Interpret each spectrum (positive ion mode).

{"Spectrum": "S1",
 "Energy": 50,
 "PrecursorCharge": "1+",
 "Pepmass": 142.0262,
 "peakList": [[44.0494,1000,"C2H6N+ loss of H3PO4"],[50.0140,66],[55.9688,61],[139.8434,58]]}
Result: The ion is C2H9NO4P+. It comes off at 791 s.

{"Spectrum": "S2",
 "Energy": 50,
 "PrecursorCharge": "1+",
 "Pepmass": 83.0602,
 "peakList": [[42.0338,1000,"C2H4N+ loss of C2H3N"],[54.9942,33],[72.9904,29],[83.0602,328,"precursor"]]}
Result: The ion is C4H7N2+. It comes off at 791 s.

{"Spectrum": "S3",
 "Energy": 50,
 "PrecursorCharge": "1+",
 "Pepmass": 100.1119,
 "peakList": [[55.0542,244,"C4H7+ loss of C2H7N"],[55.9623,66],[83.0858,138,"C6H11+ loss of NH3"],[100.1119,1000,"precursor"]]}
Result: The ion is C6H14N+. It comes off at 791 s.

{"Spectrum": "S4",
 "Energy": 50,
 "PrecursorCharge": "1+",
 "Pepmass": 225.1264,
 "peakList": [[58.0651,1000,"C3H8N+"],[66.9799,164],[168.0695,584,"C5H14NO3S+ loss of C3H7N"],[225.1263,406,"precursor"]]}
Result: The ion is C8H21N2O3S+. It comes off at 791 s.

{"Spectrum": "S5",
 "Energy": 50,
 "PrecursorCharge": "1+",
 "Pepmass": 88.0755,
 "peakList": [[43.0178,185,"C2H3O+ loss of C2H7N"],[43.0543,106,"C3H7+ loss of CH3NO"],[43.9847,81],[54.0324,93],[60.8917,93],[70.0650,487,"C4H8N+ loss of H2O"],[88.0756,1000,"precursor"]]}
Result: The ion is C4H10NO+. It comes off at 791 s.

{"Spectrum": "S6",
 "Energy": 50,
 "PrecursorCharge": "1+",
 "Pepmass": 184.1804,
 "peakList": [[45.0336,193],[60.0810,174,"C3H10N+"],[72.0808,376,"C4H10N+"],[80.0831,151],[86.0962,1000,"C5H12N+ loss of C5H10N2"],[96.0811,160,"C6H10N+ loss of C4H12N2"],[98.9841,176],[113.1076,309,"C6H13N2+ loss of C4H9N"],[124.9999,911]]}
Result: The ion is C10H22N3+. It comes off at 791 s.

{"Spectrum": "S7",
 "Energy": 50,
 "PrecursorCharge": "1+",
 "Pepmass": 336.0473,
 "peakList": [[97.0282,528,"C5H5O2+"],[124.0391,1000,"C6H6NO2+"],[136.8920,29],[155.8324,30],[271.8909,44]]}
Result: C11H14NO9P, seen as [M+H]+; assigned to nicotinate mononucleotide, O=C([O-])c1ccc[n+](C2OC(COP(=O)(O)O)C(O)C2O)c1. Likely class: Pyrimidine nucleotides. It comes off at 792 s.
Structure candidates for C11H14NO9P [M+H]+, most likely first: nicotinate mononucleotide, O=C([O-])c1ccc[n+](C2OC(COP(=O)(O)O)C(O)C2O)c1 0.95 | other 0.05

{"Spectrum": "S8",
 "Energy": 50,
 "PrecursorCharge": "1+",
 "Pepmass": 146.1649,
 "peakList": [[52.9329,38],[58.0653,97,"C3H8N+ loss of C4H12N2"],[72.0807,1000,"C4H10N+ loss of C3H10N2"],[75.0918,52,"C3H11N2+ loss of C4H9N"],[76.9664,36],[84.0807,78],[112.1120,174],[129.1387,87,"C7H17N2+ loss of NH3"],[146.1651,83,"precursor"]]}
Result: Level 2: spermidine | C7H19N3 | [M+H]+ | N(CCCN)CCCCN. Class: Organic nitrogen compounds > Organonitrogen compounds. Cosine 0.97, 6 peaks. It comes off at 792 s.

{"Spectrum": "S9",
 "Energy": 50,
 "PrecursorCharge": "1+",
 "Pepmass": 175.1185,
 "peakList": [[52.0253,24],[56.0278,24],[60.0555,433],[70.0650,1000,"C4H8N+"],[72.0808,53,"C4H10N+"],[112.0875,50,"C5H10N3+ loss of CH5NO2"],[116.0705,230,"C5H10NO2+ loss of CH5N3"],[130.0978,92,"C5H12N3O+ loss of CH3NO"],[147.1402,23],[158.0920,75,"C6H12N3O2+ loss of NH3"],[175.1191,248,"precursor"]]}
Result: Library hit: Arginine; C6H14N4O2; [M+H]+; N=C(N)NCCCC(N)C(=O)O. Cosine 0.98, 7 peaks. It comes off at 794 s.

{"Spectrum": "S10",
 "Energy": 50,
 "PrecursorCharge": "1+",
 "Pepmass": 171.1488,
 "peakList": [[46.0651,797,"C2H8N+"],[55.0541,385,"C4H7+"],[72.0445,1000,"C3H6NO+ loss of C6H13N"],[78.9947,200],[83.0854,255,"C6H11+ loss of C3H8N2O"],[89.0710,739,"C3H9N2O+ loss of C6H10"],[171.1493,942,"precursor"]]}
Result: C9H18N2O, seen as [M+H]+; assigned to 3-Cyclohexyl-1,1-dimethylurea, CN(C)C(=O)NC1CCCCC1. Likely class: Organic carbonic acids and derivatives. It comes off at 794 s.
Structure candidates for C9H18N2O [M+H]+, most likely first: 3-Cyclohexyl-1,1-dimethylurea, CN(C)C(=O)NC1CCCCC1 0.92 | other 0.08

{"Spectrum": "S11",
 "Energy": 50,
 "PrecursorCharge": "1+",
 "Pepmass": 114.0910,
 "peakList": [[44.0494,1000,"C2H6N+ loss of C4H6O"],[58.0650,60,"C3H8N+ loss of C3H4O"],[72.0444,56,"C3H6NO+ loss of C3H6"],[72.0808,233,"C4H10N+ loss of C2H2O"],[86.0600,101,"C4H8NO+ loss of C2H4"],[86.0710,69],[114.0916,234,"precursor"]]}
Result: The ion is C6H12NO+. It comes off at 795 s.

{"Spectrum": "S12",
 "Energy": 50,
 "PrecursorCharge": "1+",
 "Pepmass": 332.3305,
 "peakList": [[58.0650,384,"C3H8N+"],[91.0541,1000,"C7H7+"],[240.2682,279,"C16H34N+ loss of C7H8"],[332.3307,876,"precursor"]]}
Result: Benzyl-dimethyl-tetradecylammonium, CCCCCCCCCCCCCC[N+](C)(C)Cc1ccccc1 or a close isomer (C23H42N, [M]+). Likely class: Benzene and substituted derivatives. It comes off at 795 s.
Structure candidates for C23H42N [M]+, most likely first: Benzyl-dimethyl-tetradecylammonium, CCCCCCCCCCCCCC[N+](C)(C)Cc1ccccc1 0.97 | other 0.03

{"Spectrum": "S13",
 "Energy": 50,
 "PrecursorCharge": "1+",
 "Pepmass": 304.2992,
 "peakList": [[58.0650,405,"C3H8N+"],[91.0541,1000,"C7H7+"],[145.0158,31],[212.2377,243,"C14H30N+ loss of C7H8"],[217.9102,38],[217.9357,35],[299.6734,31],[304.2998,539,"precursor"]]}
Result: The ion is C21H38N+. Likely class: Benzene and substituted derivatives. It comes off at 795 s.

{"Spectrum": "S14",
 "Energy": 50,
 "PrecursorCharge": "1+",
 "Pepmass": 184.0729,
 "peakList": [[45.0335,102,"C2H5O+"],[60.0809,160,"C3H10N+"],[71.0729,131],[72.0808,153,"C4H10N+"],[86.0963,1000,"C5H12N+ loss of H3PO4"],[98.9844,221,"H4O4P+ loss of C5H11N"],[113.1073,119],[124.9996,843,"C2H6O4P+ loss of C3H9N"],[184.0734,840,"precursor"]]}
Result: The ion is C5H15NO4P+. It comes off at 795 s.

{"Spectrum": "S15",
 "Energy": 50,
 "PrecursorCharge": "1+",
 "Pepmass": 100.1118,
 "peakList": [[55.0542,159,"C4H7+ loss of C2H7N"],[83.0858,264,"C6H11+ loss of NH3"],[100.1120,1000,"precursor"]]}
Result: The ion is C6H14N+. It comes off at 795 s.

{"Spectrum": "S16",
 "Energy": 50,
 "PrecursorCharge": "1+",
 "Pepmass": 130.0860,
 "peakList": [[41.0386,238,"C3H5+ loss of C3H7NO2"],[50.9654,65],[57.0698,665,"C4H9+ loss of C2H3NO2"],[70.0650,130,"C4H8N+ loss of C2H4O2"],[71.0491,75,"C4H7O+ loss of C2H5NO"],[74.0963,428,"C4H12N+ loss of C2O2"],[84.0806,1000,"C5H10N+ loss of CH2O2"],[130.0863,364,"precursor"]]}
Result: Likely formula C6H11NO2 ([M+H]+, ion C6H12NO2+). It comes off at 796 s.
Structure candidates for C6H11NO2 [M+H]+, most likely first: Pipecolic acid, O=C(O)C1CCCCN1 0.21 | 2-imino-4-methylpentanoic acid, CC(C)CC(=N)C(=O)O 0.03 | other 0.76

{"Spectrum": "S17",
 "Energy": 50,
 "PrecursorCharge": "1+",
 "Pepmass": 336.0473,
 "peakList": [[69.0334,33],[97.0283,559,"C5H5O2+"],[124.0392,1000,"C6H6NO2+"],[199.2223,21],[253.8801,22],[271.8897,41]]}
Result: C11H14NO9P, seen as [M+H]+; assigned to nicotinate mononucleotide, O=C([O-])c1ccc[n+](C2OC(COP(=O)(O)O)C(O)C2O)c1. Likely class: Pyrimidine nucleotides. It comes off at 797 s.
Structure candidates for C11H14NO9P [M+H]+, most likely first: nicotinate mononucleotide, O=C([O-])c1ccc[n+](C2OC(COP(=O)(O)O)C(O)C2O)c1 0.95 | other 0.05

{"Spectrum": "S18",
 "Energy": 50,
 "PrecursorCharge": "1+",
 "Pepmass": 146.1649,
 "peakList": [[58.0650,146,"C3H8N+ loss of C4H12N2"],[72.0807,1000,"C4H10N+ loss of C3H10N2"],[75.0917,60,"C3H11N2+ loss of C4H9N"],[84.0807,82],[96.0772,31],[112.1120,187],[129.1384,57,"C7H17N2+ loss of NH3"],[133.0914,33],[146.1656,97,"precursor"]]}
Result: Putatively spermidine (C7H19N3, [M+H]+): C(CCN)NCCCCN. Compound class: Organic nitrogen compounds / Organonitrogen compounds. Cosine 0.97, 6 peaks. It comes off at 797 s.

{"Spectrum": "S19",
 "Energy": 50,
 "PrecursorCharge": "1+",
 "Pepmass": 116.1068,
 "peakList": [[44.0497,88,"C2H6N+ loss of C4H8O"],[70.0651,1000,"C4H8N+ loss of C2H6O"],[72.0809,319,"C4H10N+ loss of C2H4O"],[85.0360,90],[98.0962,211,"C6H12N+ loss of H2O"],[116.1078,183,"precursor"]]}
Result: The ion is C6H14NO+. It comes off at 797 s.

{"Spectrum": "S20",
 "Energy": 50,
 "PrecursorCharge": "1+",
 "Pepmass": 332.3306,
 "peakList": [[58.0650,324,"C3H8N+"],[91.0541,1000,"C7H7+"],[240.2685,245,"C16H34N+ loss of C7H8"],[332.3304,704,"precursor"]]}
Result: The ion is C23H42N+. It comes off at 800 s.

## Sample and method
MS platform: Thermo Orbitrap Exploris 240
Run type: pooled QC
Sample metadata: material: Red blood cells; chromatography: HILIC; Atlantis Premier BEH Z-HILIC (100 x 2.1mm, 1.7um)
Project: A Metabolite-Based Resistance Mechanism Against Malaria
